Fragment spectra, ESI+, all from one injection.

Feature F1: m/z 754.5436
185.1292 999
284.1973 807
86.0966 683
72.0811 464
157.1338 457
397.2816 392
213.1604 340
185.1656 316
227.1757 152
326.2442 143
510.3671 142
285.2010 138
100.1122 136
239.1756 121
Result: Main product ions: 284.1973 C14H26N3O3+, 185.1292 C9H17N2O2+. C38H72N7O8+; most likely C38H71N7O8 as [M+H]+. No structure assigned. RT 4.0 min.

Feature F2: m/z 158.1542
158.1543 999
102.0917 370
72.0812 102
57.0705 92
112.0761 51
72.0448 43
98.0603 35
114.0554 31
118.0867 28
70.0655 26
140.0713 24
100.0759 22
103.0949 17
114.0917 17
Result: Assigned ions: 102.0917 C5H12NO+, 72.0812 C4H10N+. C9H20NO+; most likely C9H19NO as [M+H]+. No structure assigned. RT 4.0 min.
Chance of each structure for C9H19NO [M+H]+: 0.11 N,N-dibutylformamide, CCCCN(C=O)CCCC; 0.04 N-(2-methylpropyl)pentanamide, CCCCC(=O)NCC(C)C; 0.85 not listed

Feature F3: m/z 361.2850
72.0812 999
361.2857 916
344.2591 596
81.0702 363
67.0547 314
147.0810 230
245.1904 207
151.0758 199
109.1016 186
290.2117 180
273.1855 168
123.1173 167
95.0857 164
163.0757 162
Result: Fragment formulas: 344.2591 C22H34NO2+, 81.0702 C6H9+, 72.0812 C4H10N+, 67.0547 C5H7+. Tentative composition C22H37N2O2+. RT 4.0 min.

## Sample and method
Organism or sample type: Mus musculus
Instrument: Q-Exactive
Preparation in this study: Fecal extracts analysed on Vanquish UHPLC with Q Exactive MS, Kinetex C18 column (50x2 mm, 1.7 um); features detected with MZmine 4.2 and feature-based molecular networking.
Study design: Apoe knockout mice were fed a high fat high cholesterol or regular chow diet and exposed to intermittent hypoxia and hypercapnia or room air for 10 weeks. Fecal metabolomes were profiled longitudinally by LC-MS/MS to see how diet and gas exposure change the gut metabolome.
Material: feces
Genotype: Apoe knockout
Data set: ApoEKO IHC mousegut
Repository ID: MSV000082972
